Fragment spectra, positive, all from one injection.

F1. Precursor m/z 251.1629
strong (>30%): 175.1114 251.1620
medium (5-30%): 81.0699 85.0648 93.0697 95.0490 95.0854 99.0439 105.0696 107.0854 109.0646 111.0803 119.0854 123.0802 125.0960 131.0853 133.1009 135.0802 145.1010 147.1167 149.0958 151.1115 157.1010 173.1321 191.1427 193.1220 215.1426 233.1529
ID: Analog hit: Dihydroartemisinin | CC1CCC2C(C)C(O)OC3OC4(C)CCC1C32OO4 | [M+H-2H2O]+ | delta +2.0157 | +H2. That gives C15H23O3+. The link is tentative. Retention time: 3.9 min.
Peaks: 251.1620 precursor; 233.1529 C15H21O2+ loss of H2O; 215.1426 C15H19O+ loss of 2 H2O; 193.1220 C12H17O2+ loss of C3H6O; 191.1427 C13H19O+ loss of C2H4O2; 175.1114 C12H15O+ loss of C3H8O2; 173.1321 C13H17+ loss of C2H6O3; 157.1010 C12H13+ loss of C3H10O3; 151.1115 C10H15O+ loss of C5H8O2; 149.0958 C10H13O+ loss of C5H10O2; 147.1167 C11H15+ loss of C4H8O3; 145.1010 C11H13+ loss of C4H10O3; 135.0802 C9H11O+ loss of C6H12O2; 133.1009 C10H13+ loss of C5H10O3; 131.0853 C10H11+ loss of C5H12O3; 123.0802 C8H11O+ loss of C7H12O2; 119.0854 C9H11+ loss of C6H12O3; 111.0803 C7H11O+ loss of C8H12O2; 109.0646 C7H9O+ loss of C8H14O2; 107.0854 C8H11+ loss of C7H12O3; 105.0696 C8H9+ loss of C7H14O3; 95.0854 C7H11+ loss of C8H12O3; 95.0490 C6H7O+ loss of C9H16O2; 93.0697 C7H9+ loss of C8H14O3; 85.0648 C5H9O+ loss of C10H14O2; 81.0699 C6H9+ loss of C9H14O3

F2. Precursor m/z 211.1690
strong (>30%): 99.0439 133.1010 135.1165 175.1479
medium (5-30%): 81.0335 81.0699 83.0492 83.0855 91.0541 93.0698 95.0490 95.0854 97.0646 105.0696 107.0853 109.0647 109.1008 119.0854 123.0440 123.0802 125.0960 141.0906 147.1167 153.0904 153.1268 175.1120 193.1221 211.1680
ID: Likely formula C13H22O2 ([M+H]+, ion C13H23O2+). Retention time: 3.9 min.
Peaks: 211.1680 precursor; 175.1479 C13H19+ loss of 2 H2O; 153.1268 C10H17O+ loss of C3H6O; 153.0904 C9H13O2+ loss of C4H10; 147.1167 C11H15+ loss of C2H8O2; 141.0906 C8H13O2+ loss of C5H10; 135.1165 C10H15+ loss of C3H8O2; 133.1010 C10H13+ loss of C3H10O2; 123.0802 C8H11O+ loss of C5H12O; 109.1008 C8H13+ loss of C5H10O2; 109.0647 C7H9O+ loss of C6H14O; 107.0853 C8H11+ loss of C5H12O2; 105.0696 C8H9+ loss of C5H14O2; 99.0439 C5H7O2+ loss of C8H16; 97.0646 C6H9O+ loss of C7H14O; 95.0854 C7H11+ loss of C6H12O2; 95.0490 C6H7O+ loss of C7H16O; 93.0698 C7H9+ loss of C6H14O2; 91.0541 C7H7+ loss of C6H16O2; 83.0855 C6H11+ loss of C7H12O2; 83.0492 C5H7O+ loss of C8H16O; 81.0699 C6H9+ loss of C7H14O2; 81.0335 C5H5O+ loss of C8H18O

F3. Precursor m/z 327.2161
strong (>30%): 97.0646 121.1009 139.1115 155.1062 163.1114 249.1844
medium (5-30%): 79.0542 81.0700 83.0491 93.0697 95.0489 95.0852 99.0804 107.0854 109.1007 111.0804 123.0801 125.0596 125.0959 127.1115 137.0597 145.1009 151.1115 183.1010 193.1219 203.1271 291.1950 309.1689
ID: The ion is C18H31O5+. Retention time: 3.9 min.
Peaks: 291.1950 C18H27O3+ loss of 2 H2O; 249.1844 C16H25O2+ loss of C2H6O3; 203.1271 C10H19O4+ loss of C8H12O; 193.1219 C12H17O2+ loss of C6H14O3; 183.1010 C10H15O3+ loss of C8H16O2; 163.1114 C11H15O+ loss of C7H16O4; 155.1062 C9H15O2+ loss of C9H16O3; 151.1115 C10H15O+ loss of C8H16O4; 145.1009 C11H13+ loss of C7H18O5; 139.1115 C9H15O+ loss of C9H16O4; 137.0597 C8H9O2+ loss of C10H22O3; 127.1115 C8H15O+; 125.0596 C7H9O2+; 123.0801 C8H11O+; 121.1009 C9H13+; 111.0804 C7H11O+; 109.1007 C8H13+; 107.0854 C8H11+; 99.0804 C6H11O+; 97.0646 C6H9O+; 95.0852 C7H11+; 95.0489 C6H7O+; 93.0697 C7H9+; 83.0491 C5H7O+; 81.0700 C6H9+; 79.0542 C6H7+

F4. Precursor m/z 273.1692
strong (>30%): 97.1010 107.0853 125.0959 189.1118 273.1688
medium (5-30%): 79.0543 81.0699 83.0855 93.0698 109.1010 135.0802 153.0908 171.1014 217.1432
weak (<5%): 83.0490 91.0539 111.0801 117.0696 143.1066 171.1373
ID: Likely formula C14H24O5 ([M+H]+, ion C14H25O5+). Retention time: 3.9 min.
Peaks: 273.1688 precursor; 217.1432 C11H21O4+ loss of C3H4O; 189.1118 C9H17O4+ loss of C5H8O; 171.1373 C10H19O2+ loss of C4H6O3; 171.1014 C9H15O3+ loss of C5H10O2; 153.0908 C9H13O2+ loss of C5H12O3; 135.0802 C9H11O+ loss of C5H14O4; 109.1010 C8H13+ loss of C6H12O5; 107.0853 C8H11+ loss of C6H14O5; 97.1010 C7H13+ loss of C7H12O5; 93.0698 C7H9+ loss of C7H16O5; 83.0855 C6H11+ loss of C8H14O5; 81.0699 C6H9+ loss of C8H16O5; 79.0543 C6H7+ loss of C8H18O5

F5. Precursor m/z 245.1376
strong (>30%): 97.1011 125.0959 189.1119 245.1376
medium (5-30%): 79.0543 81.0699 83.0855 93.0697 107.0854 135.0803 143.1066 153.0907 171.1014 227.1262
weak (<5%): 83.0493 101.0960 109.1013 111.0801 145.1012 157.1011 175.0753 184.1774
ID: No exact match. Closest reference: Diethyl 2-methyl-3-oxosuccinate, CCOC(=O)C(=O)C(C)C(=O)OCC ([M+H]+ 203.0914), shifted by +42.0470 (+C3H6). That gives C12H20O5 ([M+H]+). The formula is firmer than the structure. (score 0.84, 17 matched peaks). Retention time: 3.9 min.
Peaks: 245.1376 precursor; 189.1119 C9H17O4+ loss of C3H4O; 171.1014 C9H15O3+ loss of C3H6O2; 153.0907 C9H13O2+ loss of C3H8O3; 135.0803 C9H11O+ loss of C3H10O4; 111.0801 C7H11O+ loss of C5H10O4; 109.1013 C8H13+ loss of C4H8O5; 107.0854 C8H11+ loss of C4H10O5; 101.0960 C6H13O+ loss of C6H8O4; 97.1011 C7H13+ loss of C5H8O5; 93.0697 C7H9+ loss of C5H12O5; 83.0855 C6H11+ loss of C6H10O5; 81.0699 C6H9+ loss of C6H12O5; 79.0543 C6H7+ loss of C6H14O5

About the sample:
Organism listed for the study: Homo sapiens
Mass spectrometer: Q Exactive
Study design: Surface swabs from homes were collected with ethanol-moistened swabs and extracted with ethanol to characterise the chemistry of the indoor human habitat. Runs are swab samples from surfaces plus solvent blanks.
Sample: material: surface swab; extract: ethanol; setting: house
Project: Homechem LCMS data
Keywords: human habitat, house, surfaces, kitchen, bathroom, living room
